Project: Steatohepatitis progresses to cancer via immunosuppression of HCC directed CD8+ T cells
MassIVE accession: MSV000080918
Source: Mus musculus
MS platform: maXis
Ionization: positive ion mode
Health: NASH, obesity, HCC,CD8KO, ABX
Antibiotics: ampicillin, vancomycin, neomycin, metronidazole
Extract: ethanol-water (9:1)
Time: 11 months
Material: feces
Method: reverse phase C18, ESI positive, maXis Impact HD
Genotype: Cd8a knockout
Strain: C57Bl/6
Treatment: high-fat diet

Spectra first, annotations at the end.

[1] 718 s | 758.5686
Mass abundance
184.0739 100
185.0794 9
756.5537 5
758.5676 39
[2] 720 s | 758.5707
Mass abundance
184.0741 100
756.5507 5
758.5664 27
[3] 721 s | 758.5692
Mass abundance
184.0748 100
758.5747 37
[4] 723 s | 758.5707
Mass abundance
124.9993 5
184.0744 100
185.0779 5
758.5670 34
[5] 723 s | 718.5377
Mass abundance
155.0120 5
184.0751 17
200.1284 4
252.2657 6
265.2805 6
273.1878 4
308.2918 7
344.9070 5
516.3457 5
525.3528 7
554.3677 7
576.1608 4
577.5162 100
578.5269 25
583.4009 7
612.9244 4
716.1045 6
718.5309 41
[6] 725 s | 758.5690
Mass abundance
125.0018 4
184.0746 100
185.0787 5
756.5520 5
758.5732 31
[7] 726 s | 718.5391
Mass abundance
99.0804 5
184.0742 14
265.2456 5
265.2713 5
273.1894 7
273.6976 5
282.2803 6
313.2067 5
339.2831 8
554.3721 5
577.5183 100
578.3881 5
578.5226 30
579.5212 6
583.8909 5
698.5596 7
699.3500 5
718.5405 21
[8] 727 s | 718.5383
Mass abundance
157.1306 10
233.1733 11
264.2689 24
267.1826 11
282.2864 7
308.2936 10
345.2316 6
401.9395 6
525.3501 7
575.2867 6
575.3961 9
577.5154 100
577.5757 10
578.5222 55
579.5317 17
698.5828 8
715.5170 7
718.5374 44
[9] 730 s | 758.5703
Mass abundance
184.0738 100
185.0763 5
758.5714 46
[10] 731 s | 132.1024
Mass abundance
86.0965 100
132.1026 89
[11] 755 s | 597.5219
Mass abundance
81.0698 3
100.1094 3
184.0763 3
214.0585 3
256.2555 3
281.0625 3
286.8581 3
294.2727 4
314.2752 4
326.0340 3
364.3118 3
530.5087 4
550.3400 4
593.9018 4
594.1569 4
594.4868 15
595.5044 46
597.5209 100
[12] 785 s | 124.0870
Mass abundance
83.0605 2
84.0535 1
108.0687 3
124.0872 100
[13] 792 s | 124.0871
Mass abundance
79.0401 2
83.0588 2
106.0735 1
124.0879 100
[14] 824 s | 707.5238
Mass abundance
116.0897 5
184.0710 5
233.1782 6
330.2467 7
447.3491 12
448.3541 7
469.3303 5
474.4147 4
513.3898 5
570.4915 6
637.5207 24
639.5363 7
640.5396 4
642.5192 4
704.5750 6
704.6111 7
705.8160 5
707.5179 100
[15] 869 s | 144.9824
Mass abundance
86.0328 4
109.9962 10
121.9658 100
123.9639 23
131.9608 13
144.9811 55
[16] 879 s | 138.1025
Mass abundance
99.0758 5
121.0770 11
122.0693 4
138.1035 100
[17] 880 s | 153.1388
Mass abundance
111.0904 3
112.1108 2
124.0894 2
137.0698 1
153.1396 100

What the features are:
1 (758.5686): PC 34:2, C42H80NO8P, [M+H]+; phosphatidylcholine by its class-specific fragments. Sum composition; the individual chains are not resolved.
2 (758.5707): [M+H]+ of PC 34:2, C42H80NO8P (rule-based lipid annotation).
3 (758.5692): Fragments are those of a phosphatidylcholine. Mass fits PC 34:2, C42H80NO8P, as [M+H]+.
4 (758.5707): Lipid: PC 34:2 (C42H80NO8P, [M+H]+). Sum composition; the individual chains are not resolved.
Assigned peaks: 124.9993: C2H6O4P+; 758.5670: C42H81NO8P+ (precursor)
5 (718.5377): Composition C39H77NO8P+; not identified further. Likely class: Glycerophospholipids.
Assigned peaks: 200.1284: C10H18NO3+; 252.2657: C17H34N+; 308.2918: C20H38NO+; 516.3457: C27H51NO6P+; 525.3528: C26H54O8P+; 577.5162: C37H69O4+; 578.5269: C33H73NO4P+; 718.5309: C39H77NO8P+ (precursor)
6 (758.5690): [M+H]+ of PC 34:2, C42H80NO8P (rule-based lipid annotation). Only the total of carbons and double bonds is known.
7 (718.5391): Composition C39H77NO8P+; not identified further. Likely class: Glycerophospholipids.
Assigned peaks: 99.0804: C6H11O+; 282.2803: C18H36NO+; 577.5183: C37H69O4+; 718.5405: C39H77NO8P+ (precursor)
8 (718.5383): [M+H]+ of PE 34:1, C39H76NO8P (rule-based lipid annotation).
Assigned peaks: 233.1733: C12H25O4+; 264.2689: C18H34N+; 308.2936: C20H38NO+; 525.3501: C26H54O8P+; 577.5154: C37H69O4+; 578.5222: C33H73NO4P+; 718.5374: C39H77NO8P+ (precursor)
9 (758.5703): [M+H]+ of PC 34:2, C42H80NO8P (rule-based lipid annotation). Sum composition; the individual chains are not resolved.
10 (132.1024): C6H14NO2+; most likely C6H13NO2 as [M+H]+. No structure assigned. Likely class: Carboxylic acids and derivatives.
Chance of each structure for C6H13NO2 [M+H]+: 0.34 Leucine, CC(C)CC(N)C(=O)O; 0.66 not listed
Assigned peaks: 86.0965: C5H12N+ loss of CH2O2; 132.1026: C6H14NO2+ (precursor)
11 (597.5219): No confident match or formula.
12 (124.0870): Composition C6H10N3+; not identified further.
Assigned peaks: 83.0605: C4H7N2+ loss of C2H3N; 124.0872: C6H10N3+ (precursor)
13 (124.0871): Composition C6H10N3+; not identified further.
Assigned peaks: 83.0588: C4H7N2+ loss of C2H3N; 124.0879: C6H10N3+ (precursor)
14 (707.5238): No annotation.
15 (144.9824): Unassigned.
16 (138.1025): C7H12N3+; most likely C7H11N3 as [M+H]+. No structure assigned.
Chance of each structure for C7H11N3 [M+H]+: 0.15 3-methylhex-3-ene-1,2,5-triimine, CC(=N)C=C(C)C(=N)C=N; 0.05 4,5,6,7-tetrahydro-1H-indazol-5-amine, NC1CCc2[nH]ncc2C1; 0.04 (2-aminophenyl)methanediamine, Nc1ccccc1C(N)N; 0.76 not listed
Assigned peaks: 121.0770: C7H9N2+ loss of NH3; 138.1035: C7H12N3+ (precursor)
17 (153.1388): Composition C9H17N2+; not identified further.
Assigned peaks: 111.0904: C6H11N2+ loss of C3H6; 112.1108: C7H14N+ loss of C2H3N; 153.1396: C9H17N2+ (precursor)
